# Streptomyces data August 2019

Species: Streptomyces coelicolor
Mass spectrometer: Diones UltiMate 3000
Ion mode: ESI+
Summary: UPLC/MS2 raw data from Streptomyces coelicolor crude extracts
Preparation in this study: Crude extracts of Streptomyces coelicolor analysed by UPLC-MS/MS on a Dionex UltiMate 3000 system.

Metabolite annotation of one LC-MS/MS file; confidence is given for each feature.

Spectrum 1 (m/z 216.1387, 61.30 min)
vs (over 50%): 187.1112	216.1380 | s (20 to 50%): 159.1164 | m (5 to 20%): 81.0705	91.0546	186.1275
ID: The ion is C14H18NO+. Confidence 1.00.
Peaks:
- 216.1380 precursor
- 187.1112 C13H15O+
- 186.1275 C13H16N+
- 159.1164 C12H15+
- 91.0546 C7H7+
- 81.0705 C6H9+

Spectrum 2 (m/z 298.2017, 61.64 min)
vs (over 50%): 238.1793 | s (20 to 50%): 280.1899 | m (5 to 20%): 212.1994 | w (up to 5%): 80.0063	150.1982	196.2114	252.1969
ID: C16H28NO4+; most likely C16H27NO4 as [M+H]+. No structure assigned. Confidence 0.98.
Peaks:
- 280.1899 C16H26NO3+
- 252.1969 C15H26NO2+
- 238.1793 C14H24NO2+
- 212.1994 C13H26NO+

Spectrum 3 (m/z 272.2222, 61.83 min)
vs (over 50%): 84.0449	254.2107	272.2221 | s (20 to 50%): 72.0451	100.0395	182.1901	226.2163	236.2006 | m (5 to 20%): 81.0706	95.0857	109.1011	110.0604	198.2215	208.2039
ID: C15H30NO3+; most likely C15H29NO3 as [M+H]+. No structure assigned. Confidence 0.79.
Peaks:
- 272.2221 precursor
- 254.2107 C15H28NO2+
- 236.2006 C15H26NO+
- 226.2163 C14H28NO+
- 208.2039 C14H26N+
- 198.2215 C13H28N+
- 182.1901 C12H24N+
- 110.0604 C6H8NO+
- 109.1011 C8H13+
- 100.0395 C4H6NO2+
- 95.0857 C7H11+
- 84.0449 C4H6NO+
- 81.0706 C6H9+
- 72.0451 C3H6NO+

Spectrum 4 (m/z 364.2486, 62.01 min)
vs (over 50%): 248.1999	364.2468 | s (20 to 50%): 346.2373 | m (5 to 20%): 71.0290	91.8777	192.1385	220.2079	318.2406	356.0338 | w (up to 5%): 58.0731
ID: C21H34NO4+; most likely C21H33NO4 as [M+H]+. No structure assigned. Confidence 0.80.
Peaks:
- 364.2468 precursor
- 346.2373 C21H32NO3+
- 318.2406 C20H32NO2+
- 248.1999 C16H26NO+
- 192.1385 C12H18NO+

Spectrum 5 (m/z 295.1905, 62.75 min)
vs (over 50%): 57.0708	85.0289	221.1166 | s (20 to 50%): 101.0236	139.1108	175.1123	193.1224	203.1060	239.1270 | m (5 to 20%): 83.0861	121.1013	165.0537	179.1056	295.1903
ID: C17H27O4+; most likely C17H26O4 as [M+H]+. No structure assigned. Confidence 0.87.
Peaks:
- 295.1903 precursor
- 239.1270 C13H19O4+
- 221.1166 C13H17O3+
- 193.1224 C12H17O2+
- 179.1056 C11H15O2+
- 175.1123 C12H15O+
- 165.0537 C9H9O3+
- 139.1108 C9H15O+
- 121.1013 C9H13+
- 101.0236 C4H5O3+
- 85.0289 C4H5O2+
- 83.0861 C6H11+
- 57.0708 C4H9+

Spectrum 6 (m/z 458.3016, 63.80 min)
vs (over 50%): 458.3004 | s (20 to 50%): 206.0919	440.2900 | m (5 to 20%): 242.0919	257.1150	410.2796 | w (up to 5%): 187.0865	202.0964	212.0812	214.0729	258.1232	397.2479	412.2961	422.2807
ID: The ion is C26H40N3O4+. Confidence 0.98.
Peaks:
- 458.3004 precursor
- 440.2900 C26H38N3O3+
- 422.2807 C26H36N3O2+
- 412.2961 C25H38N3O2+
- 410.2796 C25H36N3O2+
- 397.2479 C24H33N2O3+
- 258.1232 C14H16N3O2+
- 242.0919 C13H12N3O2+
- 212.0812 C12H10N3O+
- 206.0919 C10H12N3O2+
- 202.0964 C11H12N3O+
- 187.0865 C11H11N2O+

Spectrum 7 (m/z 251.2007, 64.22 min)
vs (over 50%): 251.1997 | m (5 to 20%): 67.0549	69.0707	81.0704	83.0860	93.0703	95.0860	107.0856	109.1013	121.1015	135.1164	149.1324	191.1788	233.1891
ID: C16H27O2+; most likely C16H26O2 as [M+H]+. No structure assigned. Confidence 0.90.
Possible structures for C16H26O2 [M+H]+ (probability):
- 0.11 Sclareolide, CC1(C)CCCC2(C)C1CCC1(C)OC(=O)CC12
- 0.89 other
Peaks:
- 251.1997 precursor
- 233.1891 C16H25O+
- 191.1788 C14H23+
- 149.1324 C11H17+
- 135.1164 C10H15+
- 121.1015 C9H13+
- 109.1013 C8H13+
- 107.0856 C8H11+
- 95.0860 C7H11+
- 93.0703 C7H9+
- 83.0860 C6H11+
- 81.0704 C6H9+
- 69.0707 C5H9+
- 67.0549 C5H7+

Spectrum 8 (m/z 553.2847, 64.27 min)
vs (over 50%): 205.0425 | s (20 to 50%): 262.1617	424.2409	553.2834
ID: No confident match or formula.

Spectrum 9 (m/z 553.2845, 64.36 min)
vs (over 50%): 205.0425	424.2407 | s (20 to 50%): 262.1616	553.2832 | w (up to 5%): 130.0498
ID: No annotation.

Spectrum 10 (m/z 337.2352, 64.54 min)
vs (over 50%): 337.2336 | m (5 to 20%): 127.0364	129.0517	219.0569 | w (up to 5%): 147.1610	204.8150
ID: Unknown.

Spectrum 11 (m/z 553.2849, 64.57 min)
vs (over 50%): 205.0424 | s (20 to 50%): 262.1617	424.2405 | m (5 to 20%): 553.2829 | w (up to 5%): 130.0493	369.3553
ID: No annotation.

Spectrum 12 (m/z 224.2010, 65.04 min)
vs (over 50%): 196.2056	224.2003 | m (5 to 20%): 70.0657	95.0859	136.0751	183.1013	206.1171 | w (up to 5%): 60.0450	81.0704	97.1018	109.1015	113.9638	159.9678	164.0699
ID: The ion is C14H26NO+. Confidence 0.98.
Peaks:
- 224.2003 precursor
- 196.2056 C13H26N+
- 109.1015 C8H13+
- 97.1018 C7H13+
- 95.0859 C7H11+
- 81.0704 C6H9+
- 70.0657 C4H8N+
- 60.0450 C2H6NO+

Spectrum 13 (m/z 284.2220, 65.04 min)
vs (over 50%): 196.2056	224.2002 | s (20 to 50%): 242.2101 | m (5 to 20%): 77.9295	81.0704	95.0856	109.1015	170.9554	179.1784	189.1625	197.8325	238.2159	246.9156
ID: The ion is C16H30NO3+. Confidence 0.99.
Peaks:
- 242.2101 C14H28NO2+
- 238.2159 C15H28NO+
- 224.2002 C14H26NO+
- 196.2056 C13H26N+
- 189.1625 C14H21+
- 179.1784 C13H23+
- 109.1015 C8H13+
- 95.0856 C7H11+
- 81.0704 C6H9+

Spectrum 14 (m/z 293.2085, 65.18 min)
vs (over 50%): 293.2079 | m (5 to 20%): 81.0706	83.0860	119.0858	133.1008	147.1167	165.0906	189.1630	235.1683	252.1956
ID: The ion is C16H30NaO3+. This ion alone may not settle the call. Confidence 0.93.
Peaks:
- 293.2079 precursor
- 189.1630 C14H21+
- 147.1167 C11H15+
- 133.1008 C10H13+
- 119.0858 C9H11+
- 83.0860 C6H11+
- 81.0706 C6H9+

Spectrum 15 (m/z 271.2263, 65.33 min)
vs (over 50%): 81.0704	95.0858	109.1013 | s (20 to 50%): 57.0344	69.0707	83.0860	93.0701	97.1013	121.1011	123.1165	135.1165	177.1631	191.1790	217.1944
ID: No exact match. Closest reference: FA 18:2;O ([M+H]+ 297.2424), shifted by -26.0157 (-C2H2). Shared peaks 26, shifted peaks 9. Ion C16H31O3+, neutral C16H30O3. Likely change: C2H2 fewer. The formula is firmer than the structure.
Peaks:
- 217.1944 C16H25+
- 135.1165 C10H15+
- 123.1165 C9H15+
- 121.1011 C9H13+
- 109.1013 C8H13+
- 97.1013 C7H13+
- 95.0858 C7H11+
- 93.0701 C7H9+
- 83.0860 C6H11+
- 81.0704 C6H9+
- 69.0707 C5H9+
- 57.0344 C3H5O+

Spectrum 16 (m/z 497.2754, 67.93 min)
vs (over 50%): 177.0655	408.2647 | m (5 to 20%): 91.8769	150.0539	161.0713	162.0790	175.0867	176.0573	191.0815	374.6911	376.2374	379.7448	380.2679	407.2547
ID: Unassigned.

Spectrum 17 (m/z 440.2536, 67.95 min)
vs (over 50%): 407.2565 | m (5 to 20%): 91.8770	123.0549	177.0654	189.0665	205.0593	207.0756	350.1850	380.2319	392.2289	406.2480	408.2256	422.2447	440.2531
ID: No confident match or formula.

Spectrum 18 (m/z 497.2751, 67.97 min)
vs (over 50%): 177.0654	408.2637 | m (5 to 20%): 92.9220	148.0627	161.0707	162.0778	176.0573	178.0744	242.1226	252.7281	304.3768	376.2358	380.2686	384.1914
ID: Unknown.

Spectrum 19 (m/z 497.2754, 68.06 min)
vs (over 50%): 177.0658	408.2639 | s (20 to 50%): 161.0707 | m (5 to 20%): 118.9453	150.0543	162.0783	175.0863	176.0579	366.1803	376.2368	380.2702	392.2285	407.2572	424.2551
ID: Unassigned.

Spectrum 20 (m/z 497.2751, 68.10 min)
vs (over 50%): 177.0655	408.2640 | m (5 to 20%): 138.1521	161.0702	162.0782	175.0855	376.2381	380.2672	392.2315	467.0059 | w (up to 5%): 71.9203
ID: Unassigned.

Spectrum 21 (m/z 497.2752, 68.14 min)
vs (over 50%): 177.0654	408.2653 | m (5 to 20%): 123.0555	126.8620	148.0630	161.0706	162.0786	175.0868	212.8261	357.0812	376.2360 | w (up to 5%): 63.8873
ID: No annotation.

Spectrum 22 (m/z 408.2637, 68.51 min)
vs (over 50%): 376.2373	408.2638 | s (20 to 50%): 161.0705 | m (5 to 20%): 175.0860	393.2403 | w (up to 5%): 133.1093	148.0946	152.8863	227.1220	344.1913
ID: Unknown.

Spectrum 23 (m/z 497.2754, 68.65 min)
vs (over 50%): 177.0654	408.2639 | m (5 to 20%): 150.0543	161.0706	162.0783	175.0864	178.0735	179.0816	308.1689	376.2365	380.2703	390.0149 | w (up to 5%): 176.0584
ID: Unassigned.

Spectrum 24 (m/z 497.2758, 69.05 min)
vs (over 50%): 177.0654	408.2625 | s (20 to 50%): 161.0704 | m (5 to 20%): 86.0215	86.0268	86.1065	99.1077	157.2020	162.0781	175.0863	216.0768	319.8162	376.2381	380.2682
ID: No confident match or formula.

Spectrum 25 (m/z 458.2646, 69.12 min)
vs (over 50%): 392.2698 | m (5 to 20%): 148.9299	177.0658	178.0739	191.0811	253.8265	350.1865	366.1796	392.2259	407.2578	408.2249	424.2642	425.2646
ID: No confident match or formula.

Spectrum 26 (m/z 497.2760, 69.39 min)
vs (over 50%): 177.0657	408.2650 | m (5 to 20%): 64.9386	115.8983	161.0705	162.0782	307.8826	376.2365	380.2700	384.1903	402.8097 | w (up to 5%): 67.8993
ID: Not annotated.

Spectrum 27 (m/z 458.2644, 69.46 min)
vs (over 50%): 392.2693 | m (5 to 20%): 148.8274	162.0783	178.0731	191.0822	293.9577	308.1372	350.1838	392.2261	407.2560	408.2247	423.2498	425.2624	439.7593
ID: No annotation.

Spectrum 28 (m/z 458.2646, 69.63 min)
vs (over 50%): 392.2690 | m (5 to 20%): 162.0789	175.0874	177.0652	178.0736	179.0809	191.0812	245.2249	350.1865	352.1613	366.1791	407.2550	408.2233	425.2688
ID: No annotation.

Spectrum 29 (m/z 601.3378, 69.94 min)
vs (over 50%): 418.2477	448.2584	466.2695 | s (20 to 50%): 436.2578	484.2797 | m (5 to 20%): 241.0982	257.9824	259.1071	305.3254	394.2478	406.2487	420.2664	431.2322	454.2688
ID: No annotation.

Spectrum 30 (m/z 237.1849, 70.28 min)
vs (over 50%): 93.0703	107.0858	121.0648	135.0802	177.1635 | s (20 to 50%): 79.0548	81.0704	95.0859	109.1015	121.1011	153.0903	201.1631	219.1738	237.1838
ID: The ion is C15H25O2+. Confidence 1.00.
Peaks:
- 237.1838 precursor
- 219.1738 C15H23O+
- 201.1631 C15H21+
- 177.1635 C13H21+
- 153.0903 C9H13O2+
- 135.0802 C9H11O+
- 121.1011 C9H13+
- 121.0648 C8H9O+
- 109.1015 C8H13+
- 107.0858 C8H11+
- 95.0859 C7H11+
- 93.0703 C7H9+
- 81.0704 C6H9+
- 79.0548 C6H7+

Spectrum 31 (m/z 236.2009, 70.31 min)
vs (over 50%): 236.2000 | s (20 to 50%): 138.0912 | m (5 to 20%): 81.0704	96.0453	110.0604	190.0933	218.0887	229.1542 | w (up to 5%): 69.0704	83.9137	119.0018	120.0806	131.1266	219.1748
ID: The ion is C15H26NO+. Confidence 0.99.
Peaks:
- 236.2000 precursor
- 219.1748 C15H23O+
- 138.0912 C8H12NO+
- 120.0806 C8H10N+
- 110.0604 C6H8NO+
- 96.0453 C5H6NO+
- 81.0704 C6H9+
- 69.0704 C5H9+

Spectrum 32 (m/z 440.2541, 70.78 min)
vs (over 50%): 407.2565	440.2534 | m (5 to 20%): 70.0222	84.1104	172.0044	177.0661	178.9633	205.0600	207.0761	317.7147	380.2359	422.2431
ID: No annotation.

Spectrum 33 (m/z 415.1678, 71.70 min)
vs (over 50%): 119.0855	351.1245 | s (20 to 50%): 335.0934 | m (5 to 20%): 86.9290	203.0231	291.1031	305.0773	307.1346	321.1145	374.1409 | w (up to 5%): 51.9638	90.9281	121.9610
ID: No annotation.
